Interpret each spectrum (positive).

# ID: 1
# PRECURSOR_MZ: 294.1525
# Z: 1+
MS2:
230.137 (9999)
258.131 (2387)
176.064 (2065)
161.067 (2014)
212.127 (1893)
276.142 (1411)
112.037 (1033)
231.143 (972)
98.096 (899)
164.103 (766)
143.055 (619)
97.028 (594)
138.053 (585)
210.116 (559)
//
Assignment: Likely formula C12H23NO7 ([M+H]+, ion C12H24NO7+). Class: Carboxylic acids and derivatives. RT 0.4 min.
Annotated peaks: 97.028 C5H5O2+; 98.096 C6H12N+; 112.037 C5H6NO2+; 138.053 C7H8NO2+; 212.127 C11H18NO3+ (loss of CH6O4); 230.137 C11H20NO4+ (loss of CH2O2 + H2O); 258.131 C12H20NO5+ (loss of 2 H2O); 276.142 C12H22NO6+ (loss of H2O)

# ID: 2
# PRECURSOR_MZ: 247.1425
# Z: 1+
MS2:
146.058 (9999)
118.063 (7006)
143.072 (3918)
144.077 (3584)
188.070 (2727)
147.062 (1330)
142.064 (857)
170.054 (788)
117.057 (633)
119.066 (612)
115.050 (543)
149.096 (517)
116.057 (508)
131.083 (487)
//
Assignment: Composition C14H19N2O2+; not identified further. Class: Carboxylic acids and derivatives. RT 1.2 min.
Annotated peaks: 115.050 C4H7N2O2+; 118.063 C8H8N+; 131.083 C10H11+; 142.064 C10H8N+; 146.058 C9H8NO+; 149.096 C10H13O+ (loss of C4H6N2O); 188.070 C11H10NO2+ (loss of C3H9N)

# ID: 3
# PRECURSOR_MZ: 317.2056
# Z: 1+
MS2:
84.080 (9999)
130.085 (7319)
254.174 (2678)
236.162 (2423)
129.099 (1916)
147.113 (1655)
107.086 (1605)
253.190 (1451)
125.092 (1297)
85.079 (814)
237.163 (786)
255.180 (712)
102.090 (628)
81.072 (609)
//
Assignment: Likely formula C15H28N2O5 ([M+H]+, ion C15H29N2O5+). Class: Carboxylic acids and derivatives. RT 2.6 min.
Candidates for C15H28N2O5 [M+H]+, with the chance of each: 9-[[(1S)-5-amino-1-carboxypentyl]amino]-9-oxononanoic acid, NCCCCC(NC(=O)CCCCCCCC(=O)O)C(=O)O (in silico) (0.17); 9-[[(5S)-5-amino-5-carboxypentyl]amino]-9-oxononanoic acid, NC(CCCCNC(=O)CCCCCCCC(=O)O)C(=O)O (0.11); other (0.72)
Annotated peaks: 84.080 C5H10N+; 102.090 C5H12NO+; 107.086 C8H11+; 129.099 C6H13N2O+; 130.085 C6H12NO2+; 147.113 C6H15N2O2+; 236.162 C14H22NO2+ (loss of CH7NO3); 253.190 C14H25N2O2+ (loss of CH2O2 + H2O); 254.174 C14H24NO3+ (loss of CH5NO2)

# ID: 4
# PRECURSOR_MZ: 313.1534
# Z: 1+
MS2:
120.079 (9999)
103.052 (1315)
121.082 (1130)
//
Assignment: [M+H]+ of C18H20N2O3: Phe-Phe, NC(Cc1ccccc1)C(=O)NC(Cc1ccccc1)C(=O)O, or an isomer much like it. RT 3.1 min.
Candidates for C18H20N2O3 [M+H]+, with the chance of each: Phe-Phe, NC(Cc1ccccc1)C(=O)NC(Cc1ccccc1)C(=O)O (0.91); other (0.09)
Annotated peaks: 103.052 C8H7+; 120.079 C8H10N+

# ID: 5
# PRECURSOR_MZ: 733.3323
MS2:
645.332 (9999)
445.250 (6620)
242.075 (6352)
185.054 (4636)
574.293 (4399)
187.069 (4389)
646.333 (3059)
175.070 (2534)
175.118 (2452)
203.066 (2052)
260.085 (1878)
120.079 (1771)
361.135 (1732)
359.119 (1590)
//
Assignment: No annotation. RT 3.2 min.

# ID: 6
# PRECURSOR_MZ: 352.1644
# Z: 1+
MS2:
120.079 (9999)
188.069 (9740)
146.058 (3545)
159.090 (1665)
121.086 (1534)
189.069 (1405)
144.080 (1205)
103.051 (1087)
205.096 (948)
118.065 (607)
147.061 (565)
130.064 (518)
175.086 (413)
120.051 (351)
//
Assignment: Tentative: H-phe-trp-oh (C20H21N3O3, [M+H]+), [nH]1cc(CC(NC(=O)C(N)Cc2ccccc2)C(=O)O)c2ccccc12, or a close isomer. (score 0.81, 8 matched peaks). RT 3.3 min.
Annotated peaks: 120.079 C8H10N+; 130.064 C9H8N+; 146.058 C9H8NO+; 159.090 C10H11N2+; 175.086 C10H11N2O+; 188.069 C11H10NO2+; 205.096 C11H13N2O2+

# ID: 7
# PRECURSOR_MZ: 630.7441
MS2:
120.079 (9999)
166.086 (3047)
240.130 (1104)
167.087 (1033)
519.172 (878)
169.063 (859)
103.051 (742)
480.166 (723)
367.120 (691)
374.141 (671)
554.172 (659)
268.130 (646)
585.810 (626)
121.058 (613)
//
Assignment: Unknown. RT 3.8 min.

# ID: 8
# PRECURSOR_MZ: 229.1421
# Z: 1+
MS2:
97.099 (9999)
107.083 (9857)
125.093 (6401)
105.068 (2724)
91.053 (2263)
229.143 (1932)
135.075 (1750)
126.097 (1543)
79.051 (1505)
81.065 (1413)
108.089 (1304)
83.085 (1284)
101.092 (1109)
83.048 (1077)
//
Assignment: Composition C12H21O4+; not identified further. This ion alone may not settle the call. RT 3.9 min.
Annotated peaks: 83.048 C5H7O+; 83.085 C6H11+; 91.053 C7H7+; 97.099 C7H13+; 105.068 C8H9+; 107.083 C8H11+; 125.093 C8H13O+; 229.143 precursor

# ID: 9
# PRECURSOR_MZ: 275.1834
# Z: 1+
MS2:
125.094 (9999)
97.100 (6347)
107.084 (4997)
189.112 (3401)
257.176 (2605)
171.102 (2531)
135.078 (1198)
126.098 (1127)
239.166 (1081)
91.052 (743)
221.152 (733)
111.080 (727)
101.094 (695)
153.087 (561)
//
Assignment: Likely formula C14H26O5 ([M+H]+, ion C14H27O5+). RT 4.6 min.
Candidates for C14H26O5 [M+H]+, with the chance of each: neopentyl glycol azelate, CC(C)(CO)COC(=O)CCCCCCCC(=O)O (0.30); 9-(5-hydroxypentoxy)-9-oxononanoic acid, O=C(O)CCCCCCCC(=O)OCCCCCO (0.09); other (0.61)
Annotated peaks: 91.052 C7H7+; 97.100 C7H13+; 101.094 C6H13O+; 107.084 C8H11+; 111.080 C7H11O+; 125.094 C8H13O+; 135.078 C9H11O+; 171.102 C9H15O3+; 189.112 C9H17O4+ (loss of C5H10O); 221.152 C14H21O2+ (loss of 3 H2O)

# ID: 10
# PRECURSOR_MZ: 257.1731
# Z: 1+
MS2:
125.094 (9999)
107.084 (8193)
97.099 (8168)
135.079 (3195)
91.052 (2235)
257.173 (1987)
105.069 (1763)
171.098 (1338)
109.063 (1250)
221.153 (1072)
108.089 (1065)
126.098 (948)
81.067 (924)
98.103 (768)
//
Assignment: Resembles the [M+H]+ spectrum of Azelaic acid (O=C(O)CCCCCCCC(=O)O, m/z 189.1121); the precursor differs by +C5H8. Ion C14H25O4+, neutral C14H24O4. The link is tentative. May be an in-source fragment of scan 9. RT 4.6 min.
Annotated peaks: 81.067 C6H9+; 91.052 C7H7+; 97.099 C7H13+; 107.084 C8H11+; 125.094 C8H13O+; 135.079 C9H11O+; 171.098 C9H15O3+ (loss of C5H10O); 221.153 C14H21O2+ (loss of 2 H2O); 257.173 precursor

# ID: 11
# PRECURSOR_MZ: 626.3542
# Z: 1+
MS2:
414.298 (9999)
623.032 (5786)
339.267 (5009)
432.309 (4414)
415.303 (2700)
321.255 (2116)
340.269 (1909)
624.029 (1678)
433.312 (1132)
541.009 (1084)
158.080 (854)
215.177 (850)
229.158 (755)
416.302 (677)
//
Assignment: Likely formula C32H51NO11 ([M+H]+, ion C32H52NO11+). Class: Steroids and steroid derivatives. RT 4.8 min.
Candidates for C32H51NO11 [M+H]+, with the chance of each: Glycochenodeoxycholic acid 3-glucuronide, CC(CCC(=O)NCC(=O)O)C1CCC2C3C(O)CC4CC(OC5OC(C(=O)O)C(O)C(O)C5O)CCC4(C)C3CCC12C (0.23); CC(CCC(=O)NCC(=O)O)C1CCC2C3CCC4CC(OC5OC(C(=O)O)C(O)C(O)C5O)CCC4(C)C3CC(O)C12C (in silico) (0.08); other (0.69)
Annotated peaks: 158.080 C7H12NO3+; 215.177 C16H23+; 229.158 C16H21O+; 321.255 C24H33+; 339.267 C24H35O+; 414.298 C26H40NO3+; 432.309 C26H42NO4+

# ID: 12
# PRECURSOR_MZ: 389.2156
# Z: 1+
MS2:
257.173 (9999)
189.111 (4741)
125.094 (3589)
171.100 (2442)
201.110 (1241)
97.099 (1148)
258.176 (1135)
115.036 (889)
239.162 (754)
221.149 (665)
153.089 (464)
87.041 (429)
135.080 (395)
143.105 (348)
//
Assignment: Likely formula C19H32O8 ([M+H]+, ion C19H33O8+). Class: Fatty Acyls. RT 5.1 min.
Candidates for C19H32O8 [M+H]+, with the chance of each: CC(C)(COC(=O)CCCCCCCC(=O)O)COC(=O)CCCC(=O)O (in silico) (0.17); other (0.83)
Annotated peaks: 97.099 C7H13+; 115.036 C5H7O3+; 125.094 C8H13O+; 153.089 C9H13O2+; 171.100 C9H15O3+; 189.111 C9H17O4+; 201.110 C10H17O4+; 221.149 C14H21O2+; 239.162 C14H23O3+; 257.173 C14H25O4+

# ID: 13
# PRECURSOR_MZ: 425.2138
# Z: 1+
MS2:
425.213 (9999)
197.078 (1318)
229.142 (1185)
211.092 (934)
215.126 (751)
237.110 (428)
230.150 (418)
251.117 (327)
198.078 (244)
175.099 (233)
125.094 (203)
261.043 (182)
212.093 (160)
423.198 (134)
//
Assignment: Likely formula C20H34O8 ([M+Na]+, ion C20H34NaO8+). This ion alone may not settle the call. RT 5.2 min.
Annotated peaks: 229.142 C12H21O4+; 425.213 precursor

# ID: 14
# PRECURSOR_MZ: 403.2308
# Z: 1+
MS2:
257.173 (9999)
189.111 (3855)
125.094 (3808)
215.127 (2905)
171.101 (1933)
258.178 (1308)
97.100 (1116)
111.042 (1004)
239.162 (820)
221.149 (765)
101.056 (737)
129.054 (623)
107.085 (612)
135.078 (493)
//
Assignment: Likely formula C20H34O8 ([M+H]+, ion C20H35O8+). RT 5.3 min.
Candidates for C20H34O8 [M+H]+, with the chance of each: CC(C)(COC(=O)CCCCCCCC(=O)O)COC(=O)CCCCC(=O)O (in silico) (0.18); other (0.82)
Annotated peaks: 97.100 C7H13+; 107.085 C8H11+; 111.042 C6H7O2+; 125.094 C8H13O+; 129.054 C6H9O3+; 135.078 C9H11O+; 171.101 C9H15O3+; 189.111 C9H17O4+; 215.127 C11H19O4+; 221.149 C14H21O2+; 239.162 C14H23O3+; 257.173 C14H25O4+

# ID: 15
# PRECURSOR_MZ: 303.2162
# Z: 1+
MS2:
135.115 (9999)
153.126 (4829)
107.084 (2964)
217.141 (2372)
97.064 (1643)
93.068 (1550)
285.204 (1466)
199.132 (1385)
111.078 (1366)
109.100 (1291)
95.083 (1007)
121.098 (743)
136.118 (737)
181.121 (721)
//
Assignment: Likely formula C16H30O5 ([M+H]+, ion C16H31O5+). Class: Hydroxy acids and derivatives. RT 5.3 min.
Candidates for C16H30O5 [M+H]+, with the chance of each: CC(C)(CO)COC(=O)CCCCCCCCCC(=O)O (in silico) (0.17); other (0.83)
Annotated peaks: 93.068 C7H9+; 95.083 C7H11+; 97.064 C6H9O+; 107.084 C8H11+; 109.100 C8H13+; 111.078 C7H11O+; 135.115 C10H15+; 153.126 C10H17O+; 199.132 C11H19O3+; 217.141 C11H21O4+ (loss of C5H10O); 285.204 C16H29O4+ (loss of H2O)

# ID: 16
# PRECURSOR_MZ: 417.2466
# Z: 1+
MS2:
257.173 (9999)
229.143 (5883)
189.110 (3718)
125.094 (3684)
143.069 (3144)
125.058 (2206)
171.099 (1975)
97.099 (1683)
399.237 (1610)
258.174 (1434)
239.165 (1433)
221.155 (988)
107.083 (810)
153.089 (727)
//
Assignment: Likely formula C21H36O8 ([M+H]+, ion C21H37O8+). RT 5.5 min.
Candidates for C21H36O8 [M+H]+, with the chance of each: CC(C)(COC(=O)CCCCCCCC(=O)O)COC(=O)CCCCCC(=O)O (in silico) (0.18); other (0.82)
Annotated peaks: 97.099 C7H13+; 107.083 C8H11+; 125.058 C7H9O2+; 125.094 C8H13O+; 143.069 C7H11O3+; 153.089 C9H13O2+; 171.099 C9H15O3+; 189.110 C9H17O4+; 229.143 C12H21O4+; 239.165 C14H23O3+; 257.173 C14H25O4+; 399.237 C21H35O7+ (loss of H2O)

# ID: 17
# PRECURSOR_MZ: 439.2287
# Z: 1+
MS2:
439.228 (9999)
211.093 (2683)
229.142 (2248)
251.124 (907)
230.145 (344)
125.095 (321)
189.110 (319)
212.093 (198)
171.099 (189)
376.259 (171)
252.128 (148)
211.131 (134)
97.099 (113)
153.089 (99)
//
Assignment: Likely formula C21H36O8 ([M+Na]+, ion C21H36NaO8+). RT 5.5 min.
Candidates for C21H36O8 [M+Na]+, with the chance of each: 9-[2-(8-carboxyoctanoyloxy)propoxy]-9-oxononanoic acid, CC(COC(=O)CCCCCCCC(=O)O)OC(=O)CCCCCCCC(=O)O (0.50); O=C(O)CCCCCCCC(=O)OCCCOC(=O)CCCCCCCC(=O)O (in silico) (0.03); other (0.47)
Annotated peaks: 97.099 C7H13+; 125.095 C8H13O+; 189.110 C9H17O4+; 439.228 precursor

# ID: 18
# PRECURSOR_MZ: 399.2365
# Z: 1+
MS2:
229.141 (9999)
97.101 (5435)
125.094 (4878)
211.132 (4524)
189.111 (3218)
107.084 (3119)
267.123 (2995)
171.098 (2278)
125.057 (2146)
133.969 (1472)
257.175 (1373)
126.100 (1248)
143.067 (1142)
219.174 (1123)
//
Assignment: Composition C21H35O7+; not identified further. This ion alone may not settle the call. RT 5.5 min.
Annotated peaks: 97.101 C7H13+; 107.084 C8H11+; 125.057 C7H9O2+; 125.094 C8H13O+; 189.111 C9H17O4+; 211.132 C12H19O3+; 219.174 C15H23O+; 229.141 C12H21O4+; 257.175 C14H25O4+; 267.123 C14H19O5+

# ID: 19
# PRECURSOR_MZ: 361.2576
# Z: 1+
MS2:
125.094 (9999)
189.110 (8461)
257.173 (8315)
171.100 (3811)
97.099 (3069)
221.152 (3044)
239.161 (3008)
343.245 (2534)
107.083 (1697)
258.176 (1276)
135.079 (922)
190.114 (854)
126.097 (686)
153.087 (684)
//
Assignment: Likely formula C19H36O6 ([M+H]+, ion C19H37O6+). Class: Fatty Acyls. RT 5.5 min.
Candidates for C19H36O6 [M+H]+, with the chance of each: CC(C)(CO)COC(=O)CCCCCCCC(=O)OCC(C)(C)CO (in silico) (0.08); bis(5-hydroxypentyl) nonanedioate, O=C(CCCCCCCC(=O)OCCCCCO)OCCCCCO (0.07); other (0.85)
Annotated peaks: 97.099 C7H13+; 107.083 C8H11+; 125.094 C8H13O+; 135.079 C9H11O+; 171.100 C9H15O3+; 189.110 C9H17O4+; 257.173 C14H25O4+; 343.245 C19H35O5+ (loss of H2O)

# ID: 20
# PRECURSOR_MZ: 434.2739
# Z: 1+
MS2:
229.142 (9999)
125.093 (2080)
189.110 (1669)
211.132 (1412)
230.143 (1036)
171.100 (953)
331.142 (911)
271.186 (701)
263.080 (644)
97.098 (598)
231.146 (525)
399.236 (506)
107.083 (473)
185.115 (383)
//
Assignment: Likely formula C21H36O8 ([M+NH4]+, ion C21H40NO8+). RT 5.5 min.
Candidates for C21H36O8 [M+NH4]+, with the chance of each: 9-[2-(8-carboxyoctanoyloxy)propoxy]-9-oxononanoic acid, CC(COC(=O)CCCCCCCC(=O)O)OC(=O)CCCCCCCC(=O)O (0.49); O=C(O)CCCCCCCC(=O)OCCCOC(=O)CCCCCCCC(=O)O (in silico) (0.05); other (0.46)
Annotated peaks: 107.083 C8H11+; 171.100 C9H15O3+; 189.110 C9H17O4+; 211.132 C12H19O3+; 229.142 C12H21O4+; 271.186 C15H27O4+; 399.236 C21H35O7+ (loss of H2O + NH3)

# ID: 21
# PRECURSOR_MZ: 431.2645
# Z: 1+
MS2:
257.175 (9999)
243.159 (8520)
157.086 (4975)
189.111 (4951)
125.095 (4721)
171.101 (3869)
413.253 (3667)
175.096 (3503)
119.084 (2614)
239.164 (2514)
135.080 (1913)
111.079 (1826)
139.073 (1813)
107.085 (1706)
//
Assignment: Likely formula C22H38O8 ([M+H]+, ion C22H39O8+). RT 5.7 min.
Candidates for C22H38O8 [M+H]+, with the chance of each: CC(C)(COC(=O)CCCCCCCC(=O)O)COC(=O)CCCCCCC(=O)O (in silico) (0.19); other (0.81)
Annotated peaks: 107.085 C8H11+; 111.079 C7H11O+; 119.084 C9H11+; 125.095 C8H13O+; 135.080 C9H11O+; 139.073 C8H11O2+; 157.086 C8H13O3+; 171.101 C9H15O3+; 175.096 C8H15O4+; 189.111 C9H17O4+; 239.164 C14H23O3+; 243.159 C13H23O4+; 257.175 C14H25O4+; 413.253 C22H37O7+ (loss of H2O)

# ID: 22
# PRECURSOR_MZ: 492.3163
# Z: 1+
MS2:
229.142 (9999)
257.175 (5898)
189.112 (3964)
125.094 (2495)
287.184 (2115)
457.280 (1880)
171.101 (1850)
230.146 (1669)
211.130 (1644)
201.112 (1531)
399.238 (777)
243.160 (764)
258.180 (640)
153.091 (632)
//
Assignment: Composition C24H46NO9+; not identified further. RT 5.8 min.
Annotated peaks: 125.094 C8H13O+; 153.091 C9H13O2+; 171.101 C9H15O3+; 189.112 C9H17O4+; 201.112 C10H17O4+; 211.130 C12H19O3+; 229.142 C12H21O4+; 287.184 C15H27O5+; 399.238 C21H35O7+ (loss of C3H11NO2); 457.280 C24H41O8+ (loss of H2O + NH3)

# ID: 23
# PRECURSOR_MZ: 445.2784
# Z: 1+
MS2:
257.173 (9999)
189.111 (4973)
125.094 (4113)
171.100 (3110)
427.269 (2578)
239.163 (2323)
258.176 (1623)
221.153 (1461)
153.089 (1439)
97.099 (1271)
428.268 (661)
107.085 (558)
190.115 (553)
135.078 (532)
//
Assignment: Likely formula C23H40O8 ([M+H]+, ion C23H41O8+). RT 5.9 min.
Candidates for C23H40O8 [M+H]+, with the chance of each: CC(C)(COC(=O)CCCCCCCC(=O)O)COC(=O)CCCCCCCC(=O)O (in silico) (0.14); O=C(O)CCCCCCCC(=O)OCCCCCOC(=O)CCCCCCCC(=O)O (in silico) (0.04); other (0.82)
Annotated peaks: 97.099 C7H13+; 107.085 C8H11+; 125.094 C8H13O+; 135.078 C9H11O+; 153.089 C9H13O2+; 171.100 C9H15O3+; 189.111 C9H17O4+; 221.153 C14H21O2+; 239.163 C14H23O3+; 257.173 C14H25O4+; 427.269 C23H39O7+ (loss of H2O)

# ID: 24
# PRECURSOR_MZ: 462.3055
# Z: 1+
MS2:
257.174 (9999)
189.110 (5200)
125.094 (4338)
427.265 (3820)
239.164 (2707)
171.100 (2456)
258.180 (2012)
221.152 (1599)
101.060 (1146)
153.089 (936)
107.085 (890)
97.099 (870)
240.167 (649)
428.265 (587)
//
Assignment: Likely formula C23H40O8 ([M+NH4]+, ion C23H44NO8+). RT 6.0 min.
Candidates for C23H40O8 [M+NH4]+, with the chance of each: CC(C)(COC(=O)CCCCCCCC(=O)O)COC(=O)CCCCCCCC(=O)O (in silico) (0.14); other (0.86)
Annotated peaks: 97.099 C7H13+; 101.060 C5H9O2+; 107.085 C8H11+; 125.094 C8H13O+; 153.089 C9H13O2+; 171.100 C9H15O3+; 189.110 C9H17O4+; 221.152 C14H21O2+; 239.164 C14H23O3+; 257.174 C14H25O4+; 427.265 C23H39O7+ (loss of H2O + NH3); 428.265 C22H38NO7+ (loss of CH6O)

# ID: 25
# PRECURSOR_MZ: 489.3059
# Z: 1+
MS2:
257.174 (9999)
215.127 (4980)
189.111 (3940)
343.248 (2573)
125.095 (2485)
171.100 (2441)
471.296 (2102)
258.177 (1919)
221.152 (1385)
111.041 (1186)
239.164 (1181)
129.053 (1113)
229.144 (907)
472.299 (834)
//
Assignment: Likely formula C25H44O9 ([M+H]+, ion C25H45O9+). RT 6.0 min.
Annotated peaks: 125.095 C8H13O+; 129.053 C6H9O3+; 171.100 C9H15O3+; 189.111 C9H17O4+; 215.127 C11H19O4+; 221.152 C14H21O2+; 229.144 C12H21O4+; 239.164 C14H23O3+; 257.174 C14H25O4+; 343.248 C19H35O5+; 471.296 C25H43O8+ (loss of H2O)

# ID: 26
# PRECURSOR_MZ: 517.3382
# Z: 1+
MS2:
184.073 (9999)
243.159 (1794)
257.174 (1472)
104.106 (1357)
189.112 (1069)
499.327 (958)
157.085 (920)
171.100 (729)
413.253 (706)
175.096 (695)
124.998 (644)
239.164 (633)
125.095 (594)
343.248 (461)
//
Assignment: Likely formula C26H49N2O6P ([M+H]+, ion C26H50N2O6P+). RT 6.4 min.
Annotated peaks: 104.106 C5H14NO+; 125.095 C8H13O+; 157.085 C8H13O3+; 171.100 C9H15O3+; 413.253 C21H38N2O4P+; 499.327 C26H48N2O5P+ (loss of H2O)

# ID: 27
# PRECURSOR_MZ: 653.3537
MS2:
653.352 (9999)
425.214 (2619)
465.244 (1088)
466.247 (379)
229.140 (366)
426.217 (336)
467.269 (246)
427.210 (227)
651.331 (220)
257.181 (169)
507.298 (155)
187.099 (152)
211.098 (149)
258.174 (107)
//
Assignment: Unassigned. RT 6.5 min.

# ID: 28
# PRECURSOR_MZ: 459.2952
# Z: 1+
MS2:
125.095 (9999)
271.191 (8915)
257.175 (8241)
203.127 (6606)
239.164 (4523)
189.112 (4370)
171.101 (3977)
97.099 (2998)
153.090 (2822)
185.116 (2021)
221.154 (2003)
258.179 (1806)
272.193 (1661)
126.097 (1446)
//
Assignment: Likely formula C24H42O8 ([M+H]+, ion C24H43O8+). RT 6.7 min.
Candidates for C24H42O8 [M+H]+, with the chance of each: COC(=O)CCCCCCCC(=O)OCC(C)(C)COC(=O)CCCCCCCC(=O)O (in silico) (0.19); other (0.81)
Annotated peaks: 97.099 C7H13+; 125.095 C8H13O+; 153.090 C9H13O2+; 171.101 C9H15O3+; 185.116 C10H17O3+; 189.112 C9H17O4+; 203.127 C10H19O4+; 221.154 C14H21O2+; 239.164 C14H23O3+; 257.175 C14H25O4+; 271.191 C15H27O4+

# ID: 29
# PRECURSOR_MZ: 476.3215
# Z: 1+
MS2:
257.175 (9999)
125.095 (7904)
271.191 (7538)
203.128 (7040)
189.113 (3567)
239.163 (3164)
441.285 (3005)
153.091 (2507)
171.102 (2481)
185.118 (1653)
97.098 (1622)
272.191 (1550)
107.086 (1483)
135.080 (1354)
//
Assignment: Composition C24H46NO8+; not identified further. Class: Fatty Acyls. RT 6.7 min.
Annotated peaks: 107.086 C8H11+; 125.095 C8H13O+; 135.080 C9H11O+; 153.091 C9H13O2+; 171.102 C9H15O3+; 203.128 C10H19O4+; 239.163 C14H23O3+; 271.191 C15H27O4+; 441.285 C24H41O7+ (loss of H2O + NH3)

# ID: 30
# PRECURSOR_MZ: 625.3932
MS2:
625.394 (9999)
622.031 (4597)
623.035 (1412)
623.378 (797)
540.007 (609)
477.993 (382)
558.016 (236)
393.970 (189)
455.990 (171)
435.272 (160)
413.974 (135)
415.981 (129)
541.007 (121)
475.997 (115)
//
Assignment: Unknown. RT 7.1 min.

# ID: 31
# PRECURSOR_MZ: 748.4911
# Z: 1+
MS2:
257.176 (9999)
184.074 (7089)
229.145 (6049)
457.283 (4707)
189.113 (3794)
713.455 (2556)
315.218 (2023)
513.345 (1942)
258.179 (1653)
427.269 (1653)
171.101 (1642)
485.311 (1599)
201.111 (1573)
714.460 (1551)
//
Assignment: Level 3: PC 34:7 | C42H70NO8P | [M+H]+. RT 7.3 min.
Annotated peaks: 171.101 C9H15O3+; 201.111 C10H17O4+; 457.283 C28H42O3P+; 713.455 C42H66O7P+ (loss of H2O + NH3)

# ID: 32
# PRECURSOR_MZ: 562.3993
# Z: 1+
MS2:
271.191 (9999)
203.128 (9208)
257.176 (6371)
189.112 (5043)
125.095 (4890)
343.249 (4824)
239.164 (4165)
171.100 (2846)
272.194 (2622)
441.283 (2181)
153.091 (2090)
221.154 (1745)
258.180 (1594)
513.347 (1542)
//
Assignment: Composition C29H56NO9+; not identified further. Class: Fatty Acyls. RT 7.4 min.
Annotated peaks: 125.095 C8H13O+; 153.091 C9H13O2+; 171.100 C9H15O3+; 189.112 C9H17O4+; 203.128 C10H19O4+; 221.154 C14H21O2+; 239.164 C14H23O3+

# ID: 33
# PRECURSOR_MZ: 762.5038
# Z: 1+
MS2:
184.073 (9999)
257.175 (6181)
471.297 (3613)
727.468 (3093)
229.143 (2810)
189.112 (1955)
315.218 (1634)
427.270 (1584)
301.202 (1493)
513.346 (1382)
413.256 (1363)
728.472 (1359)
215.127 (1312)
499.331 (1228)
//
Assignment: Precursor ion composition C43H73NO8P+; no structure assigned. RT 7.4 min.
Annotated peaks: 189.112 C9H17O4+; 215.127 C11H19O4+; 229.143 C12H21O4+; 727.468 C43H68O7P+ (loss of H2O + NH3)

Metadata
Source: Homo sapiens
MS platform: maXis
Study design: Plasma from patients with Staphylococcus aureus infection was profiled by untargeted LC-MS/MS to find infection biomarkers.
Sample: material: plasma
Data set: S aureus infection biomarkers
Repository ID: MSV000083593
